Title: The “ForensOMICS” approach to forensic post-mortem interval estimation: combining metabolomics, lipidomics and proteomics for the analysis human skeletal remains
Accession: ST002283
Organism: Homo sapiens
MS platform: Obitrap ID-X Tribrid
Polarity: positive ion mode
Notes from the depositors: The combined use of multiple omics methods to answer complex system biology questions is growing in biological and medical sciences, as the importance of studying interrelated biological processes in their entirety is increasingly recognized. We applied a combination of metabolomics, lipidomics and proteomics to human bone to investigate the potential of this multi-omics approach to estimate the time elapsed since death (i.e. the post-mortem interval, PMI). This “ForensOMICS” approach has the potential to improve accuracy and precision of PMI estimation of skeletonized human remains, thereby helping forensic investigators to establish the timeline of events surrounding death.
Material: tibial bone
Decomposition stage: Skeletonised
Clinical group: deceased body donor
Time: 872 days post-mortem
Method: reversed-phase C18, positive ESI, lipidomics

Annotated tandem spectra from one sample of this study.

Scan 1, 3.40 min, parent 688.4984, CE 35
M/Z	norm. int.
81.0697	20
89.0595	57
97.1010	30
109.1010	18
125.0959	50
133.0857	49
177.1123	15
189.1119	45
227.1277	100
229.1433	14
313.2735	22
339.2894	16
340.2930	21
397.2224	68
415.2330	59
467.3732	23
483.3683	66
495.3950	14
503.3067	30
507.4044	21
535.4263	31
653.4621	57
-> The ion is C37H70NO10+.

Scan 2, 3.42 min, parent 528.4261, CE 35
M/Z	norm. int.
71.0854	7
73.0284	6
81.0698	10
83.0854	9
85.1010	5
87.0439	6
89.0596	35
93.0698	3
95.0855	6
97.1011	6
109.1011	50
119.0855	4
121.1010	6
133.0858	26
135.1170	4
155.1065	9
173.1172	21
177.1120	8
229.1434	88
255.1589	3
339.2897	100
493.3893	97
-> Ion C30H58NO6+, likely [M+NH4]+ of C30H54O6; structure open.

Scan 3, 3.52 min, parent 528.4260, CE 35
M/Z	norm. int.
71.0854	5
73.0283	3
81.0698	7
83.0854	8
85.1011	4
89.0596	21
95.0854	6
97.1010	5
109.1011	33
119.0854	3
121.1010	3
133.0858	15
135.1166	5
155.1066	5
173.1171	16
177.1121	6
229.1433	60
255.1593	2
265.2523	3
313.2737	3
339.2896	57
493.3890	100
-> The ion is C30H58NO6+. Class: Glycerolipids.

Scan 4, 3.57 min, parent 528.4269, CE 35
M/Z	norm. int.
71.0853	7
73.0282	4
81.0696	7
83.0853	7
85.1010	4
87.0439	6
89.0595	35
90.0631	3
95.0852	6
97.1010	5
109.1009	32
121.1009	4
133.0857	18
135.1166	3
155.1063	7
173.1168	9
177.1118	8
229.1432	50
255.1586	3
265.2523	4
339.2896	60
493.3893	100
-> Ion C30H58NO6+, likely [M+NH4]+ of C30H54O6; structure open. Class: Glycerolipids.

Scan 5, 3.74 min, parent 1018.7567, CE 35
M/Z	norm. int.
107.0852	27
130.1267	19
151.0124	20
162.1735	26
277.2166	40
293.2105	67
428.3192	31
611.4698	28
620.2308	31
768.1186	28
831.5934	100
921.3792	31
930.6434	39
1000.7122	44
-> No annotation.

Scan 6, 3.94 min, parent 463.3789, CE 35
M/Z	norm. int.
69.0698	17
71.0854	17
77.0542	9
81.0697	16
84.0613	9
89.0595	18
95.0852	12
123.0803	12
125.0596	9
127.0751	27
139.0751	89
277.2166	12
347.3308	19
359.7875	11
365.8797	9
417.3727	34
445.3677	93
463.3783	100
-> Best ion formula, uncertain: C29H51O4+.
Possible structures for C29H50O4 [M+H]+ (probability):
- 0.24 Alpha-Tocospiro A, CC(=O)C1(O)C(C)=C(C)C(=O)C12CCC(C)(CCCC(C)CCCC(C)CCCC(C)C)O2
- 0.07 CC(=O)C12OC(C)(CCCC(C)CCCC(C)CCCC(C)C)CCC1(O)C(=O)C(C)=C2C
- 0.05 CC1=C(C)C(=O)C2(C)OC(C)(CCCC(C)CCCC(C)CCCC(C)C)CCC2(O)C1=O
- 0.05 CC1=C(C)C(=O)C2(CCC(C)(O)CCCC(C)CCCC(C)CCCC(C)C)OC2(C)C1=O
- 0.05 CC1=C(C)C(=O)C2(CCC(C)(CCCC(C)CCCC(C)CCCC(C)C)O2)C(C)(O)C1=O
- 0.54 something else

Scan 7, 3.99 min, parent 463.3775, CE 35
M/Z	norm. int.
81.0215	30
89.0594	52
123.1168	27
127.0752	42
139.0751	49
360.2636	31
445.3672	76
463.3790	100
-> Best ion formula, uncertain: C29H51O4+.
Possible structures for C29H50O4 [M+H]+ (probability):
- 0.16 3-docosyl-2-hydroxy-5-methoxycyclohexa-2,5-diene-1,4-dione, CCCCCCCCCCCCCCCCCCCCCCC1=C(O)C(=O)C=C(OC)C1=O
- 0.05 2-[2-(hydroxymethoxy)phenyl]docosanoic acid, CCCCCCCCCCCCCCCCCCCCC(C(=O)O)c1ccccc1OCO
- 0.04 Alpha-Tocospiro A, CC(=O)C1(O)C(C)=C(C)C(=O)C12CCC(C)(CCCC(C)CCCC(C)CCCC(C)C)O2
- 0.75 something else

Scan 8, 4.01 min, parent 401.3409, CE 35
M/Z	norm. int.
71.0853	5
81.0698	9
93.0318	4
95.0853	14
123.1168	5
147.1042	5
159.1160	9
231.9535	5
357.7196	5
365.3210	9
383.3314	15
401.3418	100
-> The ion is C27H45O2+.

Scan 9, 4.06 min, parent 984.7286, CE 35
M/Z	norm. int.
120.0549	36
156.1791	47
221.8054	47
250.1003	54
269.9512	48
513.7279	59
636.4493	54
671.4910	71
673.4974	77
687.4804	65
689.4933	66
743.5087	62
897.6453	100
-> Unassigned.

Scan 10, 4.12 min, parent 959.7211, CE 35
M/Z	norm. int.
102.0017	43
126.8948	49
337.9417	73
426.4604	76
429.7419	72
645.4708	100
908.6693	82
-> No annotation.

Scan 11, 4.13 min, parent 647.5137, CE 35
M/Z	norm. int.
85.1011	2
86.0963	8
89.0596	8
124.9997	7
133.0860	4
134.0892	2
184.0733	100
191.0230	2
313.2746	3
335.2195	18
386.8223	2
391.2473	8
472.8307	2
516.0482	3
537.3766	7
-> Ion C35H72N2O6P+, likely [M+H]+ of C35H71N2O6P; structure open.

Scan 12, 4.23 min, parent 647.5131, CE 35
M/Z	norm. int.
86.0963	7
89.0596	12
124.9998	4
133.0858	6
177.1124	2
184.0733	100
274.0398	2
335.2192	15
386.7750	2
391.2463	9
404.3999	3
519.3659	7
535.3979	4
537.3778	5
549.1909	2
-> Ion C35H72N2O6P+, likely [M+H]+ of C35H71N2O6P; structure open.

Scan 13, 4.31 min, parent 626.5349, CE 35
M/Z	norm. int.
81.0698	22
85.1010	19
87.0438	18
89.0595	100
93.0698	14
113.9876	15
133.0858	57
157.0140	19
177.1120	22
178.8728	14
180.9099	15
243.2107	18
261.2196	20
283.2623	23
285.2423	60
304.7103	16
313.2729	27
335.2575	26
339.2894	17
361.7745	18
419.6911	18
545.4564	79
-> Ion C37H72NO6+, likely [M+NH4]+ of C37H68O6; structure open.

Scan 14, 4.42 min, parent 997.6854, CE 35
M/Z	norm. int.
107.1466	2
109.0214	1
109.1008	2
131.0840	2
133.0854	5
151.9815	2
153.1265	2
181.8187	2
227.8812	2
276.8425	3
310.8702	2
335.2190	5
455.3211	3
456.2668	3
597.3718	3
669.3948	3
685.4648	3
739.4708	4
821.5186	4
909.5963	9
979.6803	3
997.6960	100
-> Unknown.

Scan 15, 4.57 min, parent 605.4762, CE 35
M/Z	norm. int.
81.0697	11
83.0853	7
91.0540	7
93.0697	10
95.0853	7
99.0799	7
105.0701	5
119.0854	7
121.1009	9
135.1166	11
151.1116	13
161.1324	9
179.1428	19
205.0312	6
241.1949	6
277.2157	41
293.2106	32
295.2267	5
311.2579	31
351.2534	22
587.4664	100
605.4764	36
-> The ion is C37H65O6+. Class: Glycerolipids.

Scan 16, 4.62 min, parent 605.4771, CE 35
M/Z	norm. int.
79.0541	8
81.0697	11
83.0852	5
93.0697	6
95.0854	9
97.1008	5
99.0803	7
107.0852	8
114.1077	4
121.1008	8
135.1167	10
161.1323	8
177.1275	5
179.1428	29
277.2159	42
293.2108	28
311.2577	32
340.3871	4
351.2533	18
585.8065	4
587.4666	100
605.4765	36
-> The ion is C37H65O6+.

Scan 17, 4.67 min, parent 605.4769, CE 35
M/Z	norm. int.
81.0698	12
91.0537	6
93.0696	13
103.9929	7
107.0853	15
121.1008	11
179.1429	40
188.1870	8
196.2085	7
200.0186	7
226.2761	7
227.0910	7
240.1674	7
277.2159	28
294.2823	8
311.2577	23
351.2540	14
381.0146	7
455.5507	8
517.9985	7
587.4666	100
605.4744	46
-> The ion is C37H65O6+.

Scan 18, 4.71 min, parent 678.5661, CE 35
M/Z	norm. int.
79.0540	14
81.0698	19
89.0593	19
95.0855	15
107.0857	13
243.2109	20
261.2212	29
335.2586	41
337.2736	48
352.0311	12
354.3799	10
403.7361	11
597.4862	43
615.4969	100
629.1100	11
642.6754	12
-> Ion C41H76NO6+, likely [M+NH4]+ of C41H72O6; structure open.

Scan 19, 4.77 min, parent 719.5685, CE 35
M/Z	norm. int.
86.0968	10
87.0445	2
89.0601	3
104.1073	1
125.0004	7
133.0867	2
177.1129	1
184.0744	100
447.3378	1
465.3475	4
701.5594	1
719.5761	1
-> No confident match or formula.

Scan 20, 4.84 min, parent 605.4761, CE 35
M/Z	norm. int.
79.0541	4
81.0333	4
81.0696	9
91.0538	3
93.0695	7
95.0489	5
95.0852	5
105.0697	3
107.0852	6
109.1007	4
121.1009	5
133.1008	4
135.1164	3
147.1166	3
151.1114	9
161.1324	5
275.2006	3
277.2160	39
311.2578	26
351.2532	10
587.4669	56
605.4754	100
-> The ion is C37H65O6+.

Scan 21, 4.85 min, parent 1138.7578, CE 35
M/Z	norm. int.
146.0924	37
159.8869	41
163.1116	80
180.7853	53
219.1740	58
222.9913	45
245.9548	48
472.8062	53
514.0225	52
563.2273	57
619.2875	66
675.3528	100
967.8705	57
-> Unassigned.

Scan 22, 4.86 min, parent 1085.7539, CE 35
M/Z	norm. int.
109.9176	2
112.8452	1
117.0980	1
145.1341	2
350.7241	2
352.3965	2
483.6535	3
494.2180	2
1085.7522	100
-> No annotation.

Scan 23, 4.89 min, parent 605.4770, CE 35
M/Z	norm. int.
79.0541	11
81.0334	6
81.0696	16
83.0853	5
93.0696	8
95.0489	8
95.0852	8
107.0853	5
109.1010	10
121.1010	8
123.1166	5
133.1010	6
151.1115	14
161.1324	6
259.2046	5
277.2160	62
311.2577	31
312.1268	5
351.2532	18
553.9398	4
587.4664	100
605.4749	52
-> The ion is C37H65O6+.

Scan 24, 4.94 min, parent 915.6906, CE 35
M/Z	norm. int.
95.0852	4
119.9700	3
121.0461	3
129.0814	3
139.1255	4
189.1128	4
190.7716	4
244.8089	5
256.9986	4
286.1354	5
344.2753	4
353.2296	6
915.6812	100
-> Not annotated.

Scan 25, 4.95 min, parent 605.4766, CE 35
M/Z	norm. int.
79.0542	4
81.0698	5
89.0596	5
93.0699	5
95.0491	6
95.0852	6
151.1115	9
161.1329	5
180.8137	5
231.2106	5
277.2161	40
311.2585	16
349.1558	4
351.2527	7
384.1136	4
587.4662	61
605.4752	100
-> The ion is C37H65O6+. Class: Glycerolipids.
